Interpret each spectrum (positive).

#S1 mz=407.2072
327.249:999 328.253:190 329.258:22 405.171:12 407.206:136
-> Likely formula C17H36O7S ([M+Na]+, ion C17H36NaO7S+). Class: Organic sulfuric acids and derivatives. Confidence 0.94. Eluted at 329 s.
Peaks: 327.249 = C17H36NaO4+ (loss of SO3); 407.206 = C17H36NaO7S+ (precursor)
Ranked candidates for C17H36O7S [M+Na]+: 2-[2-(2-undecoxyethoxy)ethoxy]ethyl hydrogen sulfate, CCCCCCCCCCCOCCOCCOCCOS(=O)(=O)O: 46%; something else: 54%

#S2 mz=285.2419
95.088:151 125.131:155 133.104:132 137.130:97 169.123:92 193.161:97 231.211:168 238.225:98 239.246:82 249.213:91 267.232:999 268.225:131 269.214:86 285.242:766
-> The ion is C17H33O3+. Confidence 0.98. Eluted at 374 s.
Peaks: 125.131 = C9H17+; 169.123 = C10H17O2+; 231.211 = C17H27+ (loss of 3 H2O); 267.232 = C17H31O2+ (loss of H2O); 285.242 = C17H33O3+ (precursor)
Ranked candidates for C17H32O3 [M+H]+: 4-oxoheptadecanoic acid, CCCCCCCCCCCCCC(=O)CCC(=O)O: 5%; Muricatacin, CCCCCCCCCCCCC(O)C1CCC(=O)O1: 4%; 14-oxoheptadecanoic acid, CCCC(=O)CCCCCCCCCCCCC(=O)O: 3%; something else: 88%

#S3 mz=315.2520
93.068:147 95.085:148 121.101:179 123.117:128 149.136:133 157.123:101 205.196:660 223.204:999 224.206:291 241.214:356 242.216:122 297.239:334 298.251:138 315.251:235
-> Likely formula C18H34O4 ([M+H]+, ion C18H35O4+). Class: Glycerolipids. Confidence 0.92. Eluted at 386 s.
Peaks: 95.085 = C7H11+; 121.101 = C9H13+; 123.117 = C9H15+; 205.196 = C15H25+; 223.204 = C15H27O+ (loss of C3H8O3); 315.251 = C18H35O4+ (precursor)

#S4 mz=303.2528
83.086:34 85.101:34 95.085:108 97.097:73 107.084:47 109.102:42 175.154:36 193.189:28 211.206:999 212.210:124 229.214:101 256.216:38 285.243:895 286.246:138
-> [M+H]+ of C17H34O4. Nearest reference: MG 14:0; the fit is partial. Class: monoacylglycerol. Eluted at 393 s.
Peaks: 83.086 = C6H11+; 85.101 = C6H13+; 95.085 = C7H11+; 109.102 = C8H13+; 211.206 = C14H27O+ (loss of C3H8O3); 229.214 = C14H29O2+ (loss of C3H6O2); 285.243 = C17H33O3+ (loss of H2O)

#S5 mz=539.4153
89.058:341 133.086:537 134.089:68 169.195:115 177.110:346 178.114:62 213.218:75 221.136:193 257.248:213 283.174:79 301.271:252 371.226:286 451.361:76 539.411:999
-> Likely formula C28H58O9 ([M+H]+, ion C28H59O9+). Class: Organooxygen compounds. Confidence 0.95. Eluted at 398 s.
Peaks: 89.058 = C4H9O2+; 133.086 = C6H13O3+; 169.195 = C12H25+; 221.136 = C10H21O5+; 257.248 = C16H33O2+; 283.174 = C12H27O7+; 301.271 = C18H37O3+; 371.226 = C16H35O9+; 451.361 = C24H51O7+ (loss of C4H8O2); 539.411 = C28H59O9+ (precursor)
Ranked candidates for C28H58O9 [M+H]+: Octaethylene glycol monododecyl ether, CCCCCCCCCCCCOCCOCCOCCOCCOCCOCCOCCOCCO: 50%; something else: 50%

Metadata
Sample origin: Homo sapiens
Mass spectrometer: maXis
Preparation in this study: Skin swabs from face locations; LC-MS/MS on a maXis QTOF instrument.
Material: facial skin swab
Time: day 1, 24 hours after first use
Treatment: Colgate facial cleanser
Title: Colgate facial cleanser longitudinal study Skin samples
